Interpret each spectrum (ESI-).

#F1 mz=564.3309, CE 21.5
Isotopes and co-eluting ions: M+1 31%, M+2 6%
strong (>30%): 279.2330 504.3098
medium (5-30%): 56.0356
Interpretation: Fragments are those of a lysophosphatidylcholine. Mass fits LPC 18:2, C26H50NO7P, as [M+HCOO]-. Observed at 135 s.
Peaks: 504.3098: C25H47NO7P- (C2H4O2 lost) | 279.2330: C18H31O2-

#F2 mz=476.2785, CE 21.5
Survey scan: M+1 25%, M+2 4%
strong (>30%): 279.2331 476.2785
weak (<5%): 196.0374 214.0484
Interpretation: Level 3: LPE 18:2 | C23H44NO7P | [M-H]-. Observed at 138 s.
Peaks: 476.2785: C23H43NO7P- (precursor) | 279.2331: C18H31O2- | 196.0374: C5H11NO5P-

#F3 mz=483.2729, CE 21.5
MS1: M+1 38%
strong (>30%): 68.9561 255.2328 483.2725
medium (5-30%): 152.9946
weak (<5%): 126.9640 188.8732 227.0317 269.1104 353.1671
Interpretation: Fragments are those of a lysophosphatidylglycerol. Mass fits LPG 16:0, C22H45O9P, as [M-H]-. Branching and the place of the chain on the backbone are not determined. Observed at 142 s.
Peaks: 483.2725: C22H44O9P- (precursor) | 255.2328: C16H31O2- | 227.0317: C6H12O7P-

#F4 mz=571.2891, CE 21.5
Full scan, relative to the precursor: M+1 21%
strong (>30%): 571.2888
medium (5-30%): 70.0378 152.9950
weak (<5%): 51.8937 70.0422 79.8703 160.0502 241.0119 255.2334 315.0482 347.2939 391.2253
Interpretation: Level 3: LPI 16:0 | C25H49O12P | [M-H]-. Observed at 154 s.
Peaks: 571.2888: C25H48O12P- (precursor) | 391.2253: C19H36O6P- | 315.0482: C9H16O10P- | 255.2334: C16H31O2- | 241.0119: C6H10O8P- | 152.9950: C3H6O5P-

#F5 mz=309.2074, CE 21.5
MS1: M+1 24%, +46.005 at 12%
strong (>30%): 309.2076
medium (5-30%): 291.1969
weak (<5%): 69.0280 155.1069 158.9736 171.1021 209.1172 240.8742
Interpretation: Likely formula C18H30O4 ([M-H]-, ion C18H29O4-). (p = 0.97). Observed at 162 s.
Peaks: 309.2076: C18H29O4- (precursor) | 291.1969: C18H27O3- (H2O lost) | 171.1021: C9H15O3- | 155.1069: C9H15O2-

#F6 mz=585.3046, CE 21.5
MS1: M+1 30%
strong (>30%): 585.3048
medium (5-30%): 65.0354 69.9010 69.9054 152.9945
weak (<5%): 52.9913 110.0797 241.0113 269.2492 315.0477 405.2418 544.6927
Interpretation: Level 3: LPI 17:0 | C26H51O12P | [M-H]-. Observed at 177 s.
Peaks: 585.3048: C26H50O12P- (precursor) | 405.2418: C20H38O6P- | 315.0477: C9H16O10P- | 269.2492: C17H33O2- | 241.0113: C6H10O8P-

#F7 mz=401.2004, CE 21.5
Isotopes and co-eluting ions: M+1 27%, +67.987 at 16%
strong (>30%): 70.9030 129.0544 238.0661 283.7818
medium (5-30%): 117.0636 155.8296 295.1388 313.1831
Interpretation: Unknown. Observed at 177 s.

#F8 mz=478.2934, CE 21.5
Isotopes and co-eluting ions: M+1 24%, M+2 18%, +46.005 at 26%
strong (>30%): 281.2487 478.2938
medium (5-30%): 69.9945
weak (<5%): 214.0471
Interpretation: LPE 18:1, C23H46NO7P, [M-H]-; lysophosphatidylethanolamine by its class-specific fragments. Observed at 188 s.
Peaks: 478.2938: C23H45NO7P- (precursor) | 281.2487: C18H33O2-

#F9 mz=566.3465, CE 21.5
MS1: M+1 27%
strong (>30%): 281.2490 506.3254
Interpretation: lysophosphatidylcholine; LPC 18:1; C26H52NO7P; [M+HCOO]-. The chain is known only by its carbons and double bonds. Observed at 201 s.
Peaks: 506.3254: C25H49NO7P- (C2H4O2 lost) | 281.2490: C18H33O2-

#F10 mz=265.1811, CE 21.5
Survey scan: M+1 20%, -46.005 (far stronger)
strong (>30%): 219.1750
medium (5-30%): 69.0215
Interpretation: Ion formula C16H25O3-; adduct and structure open. (p = 0.99). Observed at 218 s.
Peaks: 219.1750: C15H23O- (CH2O2 lost)

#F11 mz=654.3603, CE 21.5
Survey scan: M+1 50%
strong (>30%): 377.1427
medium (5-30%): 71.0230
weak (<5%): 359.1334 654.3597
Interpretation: Unassigned. Observed at 245 s.

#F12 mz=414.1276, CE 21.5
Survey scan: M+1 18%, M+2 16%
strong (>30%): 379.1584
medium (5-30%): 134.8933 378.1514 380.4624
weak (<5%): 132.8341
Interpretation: No annotation. Observed at 321 s.

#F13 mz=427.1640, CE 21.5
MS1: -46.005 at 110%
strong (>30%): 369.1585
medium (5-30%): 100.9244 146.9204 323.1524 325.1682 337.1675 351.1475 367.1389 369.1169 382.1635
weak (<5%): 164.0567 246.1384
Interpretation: No annotation. Observed at 323 s.

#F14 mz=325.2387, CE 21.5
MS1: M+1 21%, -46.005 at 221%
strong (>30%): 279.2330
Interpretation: Ion formula C19H33O4-; adduct and structure open. (p = 1.00). Observed at 329 s.
Peaks: 279.2330: C18H31O2- (CH2O2 lost)

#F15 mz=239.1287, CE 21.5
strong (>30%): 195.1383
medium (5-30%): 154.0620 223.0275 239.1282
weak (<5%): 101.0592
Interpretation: Likely formula C13H20O4 ([M-H]-, ion C13H19O4-). (p = 0.96). Observed at 331 s.
Structure candidates for C13H20O4 [M-H]-, most likely first: CC(C)CC(=O)C1=C(O)C(CC(C)C)OC1=O: 7% | CC(C)(C)C(=O)C1(O)OC(=O)C=C1C(C)(C)C (in silico): 7% | none of these: 86%
Peaks: 239.1282: C13H19O4- (precursor) | 195.1383: C12H19O2- (CO2 lost)

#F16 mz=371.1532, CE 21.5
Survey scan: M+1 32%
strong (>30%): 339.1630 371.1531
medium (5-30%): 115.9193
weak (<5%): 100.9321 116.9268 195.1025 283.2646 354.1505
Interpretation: No confident match or formula. Observed at 397 s.

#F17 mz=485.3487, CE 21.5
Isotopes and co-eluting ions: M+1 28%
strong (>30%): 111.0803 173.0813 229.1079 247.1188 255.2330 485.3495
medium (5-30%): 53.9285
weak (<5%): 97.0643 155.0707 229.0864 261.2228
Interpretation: Ion formula C27H49O7-; adduct and structure open. Likely class: Glycerolipids. (p = 0.99). Observed at 399 s.
Peaks: 485.3495: C27H49O7- (precursor) | 255.2330: C16H31O2- | 247.1188: C11H19O6- | 229.1079: C11H17O5- | 229.0864: C14H13O3- | 173.0813: C8H13O4- | 155.0707: C8H11O3-

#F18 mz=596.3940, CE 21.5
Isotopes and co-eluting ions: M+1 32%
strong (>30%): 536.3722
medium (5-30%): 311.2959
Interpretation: Lipid: LPC 20:0 (C28H58NO7P, [M+HCOO]-). Observed at 425 s.
Peaks: 536.3722: C27H55NO7P- (C2H4O2 lost) | 311.2959: C20H39O2-

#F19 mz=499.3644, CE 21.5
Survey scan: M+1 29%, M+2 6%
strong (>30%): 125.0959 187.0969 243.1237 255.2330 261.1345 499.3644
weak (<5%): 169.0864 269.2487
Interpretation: Ion formula C28H51O7-; adduct and structure open. Likely class: Glycerolipids. (p = 1.00). Observed at 436 s.
Peaks: 499.3644: C28H51O7- (precursor) | 261.1345: C12H21O6- | 255.2330: C16H31O2- | 243.1237: C12H19O5- | 187.0969: C9H15O4- | 169.0864: C9H13O3-

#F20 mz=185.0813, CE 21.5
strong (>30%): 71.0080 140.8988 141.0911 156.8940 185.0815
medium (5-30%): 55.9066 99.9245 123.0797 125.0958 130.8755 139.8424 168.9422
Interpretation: Not annotated. Observed at 439 s.

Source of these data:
Species: Solanum lycopersicum
Mass spectrometer: Thermo Q Exactive Plus Orbitrap
Run details: strain: Moneymaker; method: C30 reversed phase, negative mode; treatment: hypoxia (48 h waterlogging); material: roots; extract: isopropanol/chloroform/methanol lipid extraction; chromatography: Reversed phase; Thermo Accucore C30 (150 x 2.1mm,2.6um)
Title: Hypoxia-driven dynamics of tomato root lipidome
